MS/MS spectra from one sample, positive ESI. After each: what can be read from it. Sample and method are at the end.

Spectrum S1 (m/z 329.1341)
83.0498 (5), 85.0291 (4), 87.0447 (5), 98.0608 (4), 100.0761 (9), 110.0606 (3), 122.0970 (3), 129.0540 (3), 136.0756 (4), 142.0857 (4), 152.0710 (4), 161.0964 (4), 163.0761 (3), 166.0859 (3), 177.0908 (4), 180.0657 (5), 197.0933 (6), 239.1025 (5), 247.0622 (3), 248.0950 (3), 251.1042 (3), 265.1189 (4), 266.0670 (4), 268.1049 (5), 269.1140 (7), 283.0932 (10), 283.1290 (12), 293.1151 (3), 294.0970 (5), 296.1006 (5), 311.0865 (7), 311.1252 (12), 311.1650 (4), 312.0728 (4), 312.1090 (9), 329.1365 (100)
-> Fragment formulas: 312.1090 C14H18NO7+, 311.1252 C14H19N2O6+, 283.1290 C13H19N2O5+, 283.0932 C12H15N2O6+, 269.1140 C12H17N2O5+, 100.0761 C5H10NO+. Ion C14H21N2O7+, likely [M+H]+ of C14H20N2O7; structure open. Confidence 0.83. Elutes at 0.9 min.
Possible structures for C14H20N2O7 [M+H]+ (probability): CC=C(NC1=C(OC)C(=NCC(=O)O)CC(O)(CO)C1)C(=O)O, p=0.30; COC1=C(NC(C(=O)O)C(C)O)CC(CO)=CC1=NCC(=O)O, p=0.07; not listed, p=0.63

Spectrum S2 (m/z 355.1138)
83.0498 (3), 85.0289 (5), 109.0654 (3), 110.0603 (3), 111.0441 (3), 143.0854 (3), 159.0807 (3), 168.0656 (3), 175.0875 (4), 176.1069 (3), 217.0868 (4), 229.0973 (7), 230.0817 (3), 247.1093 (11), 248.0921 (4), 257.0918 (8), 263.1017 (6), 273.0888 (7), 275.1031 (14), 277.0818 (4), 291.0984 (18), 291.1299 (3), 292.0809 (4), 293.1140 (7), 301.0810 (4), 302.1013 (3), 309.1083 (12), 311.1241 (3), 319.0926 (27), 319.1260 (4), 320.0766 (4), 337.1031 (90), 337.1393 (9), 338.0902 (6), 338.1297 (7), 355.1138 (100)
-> Fragment formulas: 337.1031 C15H17N2O7+, 319.0926 C15H15N2O6+. Ion C15H19N2O8+, likely [M+H]+ of C15H18N2O8; structure open. Confidence 0.86. Elutes at 0.9 min.
Possible structures for C15H18N2O8 [M+H]+ (probability): O=C(O)CCCC(NC=CC1=CC(C(=O)O)=NC(C(=O)O)C1)C(=O)O (in silico), p=0.08; Nc1c(CC(=O)O)c(N)c(CC(=O)O)c(CC(=O)O)c1CCC(=O)O, p=0.04; Nc1c(CCC(=O)O)c(CC(=O)O)c(N)c(CC(=O)O)c1CC(=O)O, p=0.03; not listed, p=0.85

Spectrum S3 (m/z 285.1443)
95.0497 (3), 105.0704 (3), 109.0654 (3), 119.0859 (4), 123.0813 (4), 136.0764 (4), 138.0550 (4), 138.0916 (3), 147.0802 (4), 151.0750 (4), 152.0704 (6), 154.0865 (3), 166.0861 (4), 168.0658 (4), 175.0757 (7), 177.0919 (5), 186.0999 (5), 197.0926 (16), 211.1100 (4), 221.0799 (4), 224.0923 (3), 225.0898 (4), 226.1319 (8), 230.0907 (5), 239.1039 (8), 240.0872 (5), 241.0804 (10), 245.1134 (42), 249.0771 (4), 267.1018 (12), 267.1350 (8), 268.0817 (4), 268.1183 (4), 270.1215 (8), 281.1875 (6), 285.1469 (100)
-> Main product ions: 267.1350 C13H19N2O4+, 245.1134 C10H17N2O5+, 239.1039 C11H15N2O4+, 197.0926 C9H13N2O3+. Best ion formula, uncertain: C13H21N2O5+. Confidence 0.65. Elutes at 1.5 min.

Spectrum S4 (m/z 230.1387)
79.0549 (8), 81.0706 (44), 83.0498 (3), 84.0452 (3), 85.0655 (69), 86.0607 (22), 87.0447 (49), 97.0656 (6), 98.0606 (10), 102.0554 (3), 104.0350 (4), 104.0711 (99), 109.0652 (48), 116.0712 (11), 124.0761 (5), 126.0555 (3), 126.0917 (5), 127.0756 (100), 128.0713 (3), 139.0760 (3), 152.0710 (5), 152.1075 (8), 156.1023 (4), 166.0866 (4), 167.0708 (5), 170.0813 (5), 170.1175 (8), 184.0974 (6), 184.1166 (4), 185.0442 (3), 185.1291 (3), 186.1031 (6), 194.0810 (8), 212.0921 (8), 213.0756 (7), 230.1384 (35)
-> Fragment formulas: 127.0756 C7H11O2+, 109.0652 C7H9O+, 104.0711 C4H10NO2+, 87.0447 C4H7O2+, 85.0655 C5H9O+, 81.0706 C6H9+. Ion C11H20NO4+, likely [M+H]+ of C11H19NO4; structure open. Confidence 0.97. Elutes at 2.0 min.

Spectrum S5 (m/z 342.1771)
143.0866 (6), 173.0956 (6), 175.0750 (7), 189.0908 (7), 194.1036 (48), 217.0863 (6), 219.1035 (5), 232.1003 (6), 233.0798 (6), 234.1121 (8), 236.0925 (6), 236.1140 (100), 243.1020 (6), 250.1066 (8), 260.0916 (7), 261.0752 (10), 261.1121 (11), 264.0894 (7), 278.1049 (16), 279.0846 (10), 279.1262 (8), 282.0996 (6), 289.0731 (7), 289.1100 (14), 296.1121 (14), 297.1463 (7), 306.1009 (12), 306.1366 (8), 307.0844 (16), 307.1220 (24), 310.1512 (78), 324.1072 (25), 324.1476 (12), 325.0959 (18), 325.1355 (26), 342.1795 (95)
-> No confident match or formula. Elutes at 2.7 min.

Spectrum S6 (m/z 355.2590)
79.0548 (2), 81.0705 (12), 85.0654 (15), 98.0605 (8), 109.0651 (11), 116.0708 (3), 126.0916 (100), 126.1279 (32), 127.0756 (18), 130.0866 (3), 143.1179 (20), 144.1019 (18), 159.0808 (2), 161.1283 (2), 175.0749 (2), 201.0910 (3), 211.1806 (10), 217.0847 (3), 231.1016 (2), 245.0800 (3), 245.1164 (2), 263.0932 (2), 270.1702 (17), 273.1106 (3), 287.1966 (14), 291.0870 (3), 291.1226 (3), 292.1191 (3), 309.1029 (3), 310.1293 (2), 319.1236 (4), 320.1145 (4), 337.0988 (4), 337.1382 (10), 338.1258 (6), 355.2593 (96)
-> Fragments: 270.1702 C14H24NO4+, 144.1019 C7H14NO2+, 143.1179 C7H15N2O+, 127.0756 C7H11O2+, 126.1279 C8H16N+, 126.0916 C7H12NO+. The ion is C19H35N2O4+. Confidence 0.98. Elutes at 2.7 min.

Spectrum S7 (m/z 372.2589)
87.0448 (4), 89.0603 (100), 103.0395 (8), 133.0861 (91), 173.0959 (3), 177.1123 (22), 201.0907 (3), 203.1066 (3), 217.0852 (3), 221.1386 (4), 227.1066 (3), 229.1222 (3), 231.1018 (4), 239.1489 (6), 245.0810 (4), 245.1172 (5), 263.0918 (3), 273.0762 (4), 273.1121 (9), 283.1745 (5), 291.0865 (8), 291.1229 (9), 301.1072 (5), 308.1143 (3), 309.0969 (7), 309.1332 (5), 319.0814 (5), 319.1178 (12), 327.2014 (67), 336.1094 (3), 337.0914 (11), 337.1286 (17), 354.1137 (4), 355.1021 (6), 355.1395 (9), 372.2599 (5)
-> Ion C16H38NO8+, likely [M+NH4]+ of C16H34O8; structure open. Likely class: Organooxygen compounds. Confidence 0.94. Elutes at 3.3 min.
Possible structures for C16H34O8 [M+NH4]+ (probability): CCOCCOCCOCCOCCOCCOCCOCCO, p=0.20; not listed, p=0.80

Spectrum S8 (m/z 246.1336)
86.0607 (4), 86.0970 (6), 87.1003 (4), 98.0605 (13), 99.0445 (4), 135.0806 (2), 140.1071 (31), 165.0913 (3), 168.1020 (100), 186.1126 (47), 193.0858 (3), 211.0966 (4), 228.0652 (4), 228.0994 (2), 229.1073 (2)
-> Fragments: 186.1126 C9H16NO3+, 168.1020 C9H14NO2+, 140.1071 C8H14NO+, 98.0605 C5H8NO+. Ion C11H20NO5+, likely [M+H]+ of C11H19NO5; structure open. Confidence 0.86. Elutes at 3.5 min.

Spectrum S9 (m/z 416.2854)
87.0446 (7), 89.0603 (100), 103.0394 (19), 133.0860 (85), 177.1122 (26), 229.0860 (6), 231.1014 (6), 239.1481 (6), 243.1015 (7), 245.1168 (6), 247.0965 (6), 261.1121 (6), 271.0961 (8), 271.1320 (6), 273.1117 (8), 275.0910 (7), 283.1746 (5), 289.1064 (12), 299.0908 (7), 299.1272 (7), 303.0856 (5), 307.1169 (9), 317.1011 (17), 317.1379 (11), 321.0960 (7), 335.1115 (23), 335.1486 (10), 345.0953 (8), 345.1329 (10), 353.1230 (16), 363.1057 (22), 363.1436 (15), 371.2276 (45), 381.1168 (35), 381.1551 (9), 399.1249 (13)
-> Main product ions: 371.2276 C16H35O9+, 177.1122 C8H17O4+, 89.0603 C4H9O2+. Ion C18H42NO9+, likely [M+NH4]+ of C18H38O9; structure open. Likely class: Organooxygen compounds. Confidence 0.94. Elutes at 3.6 min.

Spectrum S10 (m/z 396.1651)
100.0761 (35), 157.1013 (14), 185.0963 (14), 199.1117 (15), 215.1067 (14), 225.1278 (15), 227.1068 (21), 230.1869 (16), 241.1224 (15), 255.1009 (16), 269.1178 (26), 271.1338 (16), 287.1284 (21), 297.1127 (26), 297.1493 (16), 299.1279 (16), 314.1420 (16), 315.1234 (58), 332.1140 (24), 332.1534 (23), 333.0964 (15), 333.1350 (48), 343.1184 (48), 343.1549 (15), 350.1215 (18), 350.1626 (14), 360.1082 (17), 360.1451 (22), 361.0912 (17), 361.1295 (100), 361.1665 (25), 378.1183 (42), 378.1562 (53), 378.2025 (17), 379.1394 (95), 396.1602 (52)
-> Unknown. Elutes at 3.9 min.

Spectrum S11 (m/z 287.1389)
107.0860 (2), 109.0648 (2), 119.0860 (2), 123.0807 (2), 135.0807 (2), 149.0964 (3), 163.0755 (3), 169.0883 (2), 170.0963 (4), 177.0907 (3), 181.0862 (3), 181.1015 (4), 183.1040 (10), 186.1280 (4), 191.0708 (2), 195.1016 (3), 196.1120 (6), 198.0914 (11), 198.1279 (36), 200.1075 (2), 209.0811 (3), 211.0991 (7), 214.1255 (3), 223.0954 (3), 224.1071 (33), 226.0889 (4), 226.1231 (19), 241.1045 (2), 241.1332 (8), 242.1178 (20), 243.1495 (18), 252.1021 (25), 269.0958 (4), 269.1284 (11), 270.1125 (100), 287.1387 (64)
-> Fragments: 270.1125 C16H16NO3+, 224.1071 C15H14NO+, 198.1279 C14H16N+. Ion C16H19N2O3+, likely [M+H]+ of C16H18N2O3; structure open. Confidence 0.91. Elutes at 4.2 min.

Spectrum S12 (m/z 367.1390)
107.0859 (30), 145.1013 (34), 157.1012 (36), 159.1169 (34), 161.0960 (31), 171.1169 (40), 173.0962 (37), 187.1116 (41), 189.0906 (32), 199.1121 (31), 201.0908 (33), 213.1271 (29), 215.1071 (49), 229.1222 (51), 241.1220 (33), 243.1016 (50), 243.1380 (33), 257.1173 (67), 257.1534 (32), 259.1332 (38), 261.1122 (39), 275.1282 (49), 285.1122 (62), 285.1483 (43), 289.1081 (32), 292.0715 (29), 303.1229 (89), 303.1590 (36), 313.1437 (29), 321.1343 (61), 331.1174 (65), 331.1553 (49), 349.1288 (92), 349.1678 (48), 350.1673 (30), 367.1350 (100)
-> Not annotated. Elutes at 4.7 min.

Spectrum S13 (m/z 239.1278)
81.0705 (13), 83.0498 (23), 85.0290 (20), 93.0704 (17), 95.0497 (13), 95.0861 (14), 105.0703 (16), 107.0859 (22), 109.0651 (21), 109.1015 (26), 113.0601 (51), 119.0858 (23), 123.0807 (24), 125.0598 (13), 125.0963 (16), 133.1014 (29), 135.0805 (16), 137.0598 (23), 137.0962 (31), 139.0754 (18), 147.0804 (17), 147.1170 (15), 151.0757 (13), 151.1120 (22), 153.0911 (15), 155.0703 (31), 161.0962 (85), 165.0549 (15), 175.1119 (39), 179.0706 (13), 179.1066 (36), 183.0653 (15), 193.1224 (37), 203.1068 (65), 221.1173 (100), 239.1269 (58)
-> Main product ions: 221.1173 C13H17O3+, 161.0962 C11H13O+. Level 3: related to the [M+H-H2O]+ ion of artemisinin, CC1CCC2C(C)C(=O)OC3OC4(C)CCC1C32OO4, with -C2H2 (-26.0157 Da). 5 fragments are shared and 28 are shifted. That gives C13H19O4+. The scaffold is a hypothesis. Elutes at 5.2 min.

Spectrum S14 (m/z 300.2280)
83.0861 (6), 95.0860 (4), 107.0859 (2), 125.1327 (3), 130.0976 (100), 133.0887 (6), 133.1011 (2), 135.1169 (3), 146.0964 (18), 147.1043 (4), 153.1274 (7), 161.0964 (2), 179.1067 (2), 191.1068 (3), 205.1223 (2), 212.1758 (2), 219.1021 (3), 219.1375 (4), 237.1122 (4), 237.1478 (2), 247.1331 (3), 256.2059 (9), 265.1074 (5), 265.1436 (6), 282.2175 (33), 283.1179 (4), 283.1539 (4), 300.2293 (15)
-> Fragments: 282.2175 C15H28N3O2+, 153.1274 C10H17O+, 146.0964 C10H12N+, 130.0976 C5H12N3O+. C15H30N3O3+ fits the precursor and fragments; [M+H]+ of C15H29N3O3. Structure not assigned. Elutes at 5.7 min.

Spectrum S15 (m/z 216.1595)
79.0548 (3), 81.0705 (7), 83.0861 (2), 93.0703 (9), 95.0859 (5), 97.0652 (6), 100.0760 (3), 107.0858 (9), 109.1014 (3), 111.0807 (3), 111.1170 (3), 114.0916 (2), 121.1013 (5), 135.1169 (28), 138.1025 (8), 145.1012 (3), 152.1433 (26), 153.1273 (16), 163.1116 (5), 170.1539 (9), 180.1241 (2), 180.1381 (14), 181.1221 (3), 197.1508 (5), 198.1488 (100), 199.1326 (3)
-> Ion C11H22NO3+, likely [M+H]+ of C11H21NO3; structure open. Confidence 1.00. Elutes at 5.8 min.
Possible structures for C11H21NO3 [M+H]+ (probability): 11-amino-11-oxoundecanoic acid, NC(=O)CCCCCCCCCC(=O)O (in silico), p=0.19; 11-amino-2-oxoundecanoic acid, NCCCCCCCCCC(=O)C(=O)O, p=0.03; not listed, p=0.78

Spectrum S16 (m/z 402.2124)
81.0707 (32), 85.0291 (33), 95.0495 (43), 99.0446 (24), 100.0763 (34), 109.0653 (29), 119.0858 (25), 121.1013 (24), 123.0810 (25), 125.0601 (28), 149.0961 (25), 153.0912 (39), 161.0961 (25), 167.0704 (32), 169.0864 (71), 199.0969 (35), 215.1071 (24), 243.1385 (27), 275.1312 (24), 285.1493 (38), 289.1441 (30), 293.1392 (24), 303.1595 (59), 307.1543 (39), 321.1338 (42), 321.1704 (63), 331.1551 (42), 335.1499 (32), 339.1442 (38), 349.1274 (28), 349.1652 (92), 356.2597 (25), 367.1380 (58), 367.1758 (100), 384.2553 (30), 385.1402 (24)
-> Main product ions: 367.1758 C19H27O7+, 349.1652 C19H25O6+. The ion is C19H32NO8+. Confidence 0.98. Elutes at 6.1 min.

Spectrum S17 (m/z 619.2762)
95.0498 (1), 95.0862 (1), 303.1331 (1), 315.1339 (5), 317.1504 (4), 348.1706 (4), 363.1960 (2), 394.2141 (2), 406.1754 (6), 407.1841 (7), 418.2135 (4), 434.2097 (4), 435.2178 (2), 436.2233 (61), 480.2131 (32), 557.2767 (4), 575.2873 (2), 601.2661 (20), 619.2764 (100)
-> Peaks explained: 601.2661 C33H37N4O7+, 480.2131 C26H30N3O6+, 436.2233 C25H30N3O4+, 315.1339 C17H19N2O4+. Ion C33H39N4O8+, likely [M+H]+ of C33H38N4O8; structure open. Likely class: Tetrapyrroles and derivatives. Confidence 0.93. Elutes at 6.3 min.

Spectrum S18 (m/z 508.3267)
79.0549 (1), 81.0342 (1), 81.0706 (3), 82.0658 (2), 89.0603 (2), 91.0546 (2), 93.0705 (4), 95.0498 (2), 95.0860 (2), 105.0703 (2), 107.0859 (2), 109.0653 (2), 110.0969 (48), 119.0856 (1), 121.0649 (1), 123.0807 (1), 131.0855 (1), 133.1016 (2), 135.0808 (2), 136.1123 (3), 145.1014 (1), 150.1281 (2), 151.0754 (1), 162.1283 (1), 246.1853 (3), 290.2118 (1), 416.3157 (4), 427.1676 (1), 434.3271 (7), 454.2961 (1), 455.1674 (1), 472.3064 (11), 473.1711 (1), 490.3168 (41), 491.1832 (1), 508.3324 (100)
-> No confident match or formula. Elutes at 6.3 min.

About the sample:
Source given for the study: environmental samples
Mass spectrometer: Q Exactive
Preparation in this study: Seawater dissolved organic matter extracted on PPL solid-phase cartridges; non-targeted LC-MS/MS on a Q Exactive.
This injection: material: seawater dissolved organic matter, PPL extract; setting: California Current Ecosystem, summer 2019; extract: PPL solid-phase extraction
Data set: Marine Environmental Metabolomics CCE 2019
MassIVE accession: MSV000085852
